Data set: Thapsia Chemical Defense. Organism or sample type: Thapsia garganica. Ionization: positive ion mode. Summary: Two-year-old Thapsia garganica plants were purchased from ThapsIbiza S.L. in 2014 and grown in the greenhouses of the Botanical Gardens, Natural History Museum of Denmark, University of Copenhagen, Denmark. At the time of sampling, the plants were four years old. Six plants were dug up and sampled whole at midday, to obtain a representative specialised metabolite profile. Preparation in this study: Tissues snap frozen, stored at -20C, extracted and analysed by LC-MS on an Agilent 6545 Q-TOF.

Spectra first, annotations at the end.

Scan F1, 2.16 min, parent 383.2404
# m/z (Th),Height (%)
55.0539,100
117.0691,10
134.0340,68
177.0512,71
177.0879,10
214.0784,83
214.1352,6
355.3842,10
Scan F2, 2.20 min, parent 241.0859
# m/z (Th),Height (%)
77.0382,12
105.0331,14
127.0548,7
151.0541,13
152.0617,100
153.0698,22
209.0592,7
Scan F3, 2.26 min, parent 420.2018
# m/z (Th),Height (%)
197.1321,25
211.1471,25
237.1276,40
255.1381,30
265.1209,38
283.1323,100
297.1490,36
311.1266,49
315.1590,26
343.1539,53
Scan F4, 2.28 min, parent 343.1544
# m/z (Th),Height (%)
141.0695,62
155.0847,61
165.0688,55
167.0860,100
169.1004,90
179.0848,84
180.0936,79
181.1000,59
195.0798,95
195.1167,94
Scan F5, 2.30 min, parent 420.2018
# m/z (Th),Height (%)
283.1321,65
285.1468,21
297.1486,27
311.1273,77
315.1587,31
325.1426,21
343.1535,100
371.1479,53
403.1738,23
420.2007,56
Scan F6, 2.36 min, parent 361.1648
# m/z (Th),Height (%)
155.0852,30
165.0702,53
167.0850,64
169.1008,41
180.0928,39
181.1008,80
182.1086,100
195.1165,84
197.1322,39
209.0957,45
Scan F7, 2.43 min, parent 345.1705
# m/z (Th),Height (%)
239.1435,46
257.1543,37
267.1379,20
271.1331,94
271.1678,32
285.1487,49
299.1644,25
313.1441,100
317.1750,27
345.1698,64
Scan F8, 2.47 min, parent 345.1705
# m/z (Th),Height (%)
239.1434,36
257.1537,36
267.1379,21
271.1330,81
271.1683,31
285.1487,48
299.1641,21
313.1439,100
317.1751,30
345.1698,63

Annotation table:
F1 (383.2404): C19H36NaO6+; most likely C19H36O6 as [M+Na]+. No structure assigned. This ion alone may not settle the call.
Peak assignments: m/z 177.0879 C9H14NaO2+ | m/z 117.0691 C9H9+ | m/z 55.0539 C4H7+
F2 (241.0859): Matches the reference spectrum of Methyl 2-benzoylbenzoate. Formula C15H12O3, ion [M+H]+, structure c1ccccc1C(=O)c1ccccc1C(=O)OC.
Peak assignments: m/z 209.0592 C14H9O2+ (loss of CH4O) | m/z 153.0698 C12H9+ (loss of C3H4O3) | m/z 152.0617 C12H8+• | m/z 151.0541 C12H7+ (loss of C3H6O3) | m/z 127.0548 C10H7+ | m/z 105.0331 C7H5O+ benzoyl | m/z 77.0382 C6H5+ phenyl
F3 (420.2018): C22H30NO7+; most likely C22H26O7 as [M+NH4]+. No structure assigned.
Candidates for C22H26O7 [M+NH4]+, with the chance of each: 0.08 C=C1CC23CC1CCC2C12OC(=O)C(C)(C4OC4C1OC(C)=O)C2C3C(=O)OC | 0.07 C=CC1(C)CCC2C(C)(COC(C)=O)C3C=C4C=C(OC)OC(=O)C1C42OC3=O | 0.85 none of these
Peak assignments: m/z 343.1539 C20H23O5+ (loss of C2H7NO2) | m/z 315.1590 C19H23O4+ | m/z 311.1266 C19H19O4+ | m/z 297.1490 C19H21O3+ | m/z 283.1323 C18H19O3+ | m/z 255.1381 C17H19O2+ | m/z 237.1276 C17H17O+ | m/z 211.1471 C16H19+ | m/z 197.1321 C15H17+
F4 (343.1544): Composition C20H23O5+; not identified further.
Peak assignments: m/z 195.1167 C15H15+ | m/z 195.0798 C14H11O+ | m/z 181.1000 C14H13+ | m/z 180.0936 C14H12+• | m/z 179.0848 C14H11+ | m/z 169.1004 C13H13+ | m/z 167.0860 C13H11+ | m/z 165.0688 C13H9+ | m/z 155.0847 C12H11+ | m/z 141.0695 C11H9+
F5 (420.2018): C22H30NO7+; most likely C22H26O7 as [M+NH4]+. No structure assigned.
Candidates for C22H26O7 [M+NH4]+, with the chance of each: 0.07 C=C1CC23CC1CCC2C12OC(=O)C(C)(C4OC4C1OC(C)=O)C2C3C(=O)OC | 0.07 C=CC1(C)CCC2C(C)(COC(C)=O)C3C=C4C=C(OC)OC(=O)C1C42OC3=O | 0.86 none of these
Peak assignments: m/z 420.2007 C22H30NO7+ (precursor) | m/z 403.1738 C22H27O7+ (loss of NH3) | m/z 371.1479 C21H23O6+ (loss of CH7NO) | m/z 343.1535 C20H23O5+ (loss of C2H7NO2) | m/z 325.1426 C20H21O4+ (loss of C2H9NO3) | m/z 315.1587 C19H23O4+ | m/z 311.1273 C19H19O4+ | m/z 297.1486 C19H21O3+ | m/z 285.1468 C18H21O3+ | m/z 283.1321 C18H19O3+
F6 (361.1648): C20H25O6+; most likely C20H24O6 as [M+H]+. No structure assigned. Estimated probability 0.95.
Peak assignments: m/z 209.0957 C15H13O+ | m/z 197.1322 C15H17+ | m/z 195.1165 C15H15+ | m/z 182.1086 C14H14+• | m/z 181.1008 C14H13+ | m/z 180.0928 C14H12+• | m/z 169.1008 C13H13+ | m/z 167.0850 C13H11+ | m/z 165.0702 C13H9+ | m/z 155.0852 C12H11+
F7 (345.1705): Best ion formula, uncertain: C20H25O5+. Estimated probability 0.80.
Peak assignments: m/z 345.1698 C20H25O5+ (precursor) | m/z 317.1750 C19H25O4+ (loss of CO) | m/z 313.1441 C19H21O4+ (loss of CH4O) | m/z 299.1644 C19H23O3+ (loss of CH2O2) | m/z 285.1487 C18H21O3+ (loss of C2H4O2) | m/z 271.1678 C18H23O2+ (loss of C2H2O3) | m/z 271.1331 C17H19O3+ (loss of C3H6O2) | m/z 267.1379 C18H19O2+ (loss of C2H6O3) | m/z 257.1543 C17H21O2+ (loss of C3H4O3) | m/z 239.1435 C17H19O+
F8 (345.1705): Best ion formula, uncertain: C20H25O5+.
Peak assignments: m/z 345.1698 C20H25O5+ (precursor) | m/z 317.1751 C19H25O4+ (loss of CO) | m/z 313.1439 C19H21O4+ (loss of CH4O) | m/z 299.1641 C19H23O3+ (loss of CH2O2) | m/z 285.1487 C18H21O3+ (loss of C2H4O2) | m/z 271.1683 C18H23O2+ (loss of C2H2O3) | m/z 271.1330 C17H19O3+ (loss of C3H6O2) | m/z 267.1379 C18H19O2+ (loss of C2H6O3) | m/z 257.1537 C17H21O2+ (loss of C3H4O3) | m/z 239.1434 C17H19O+
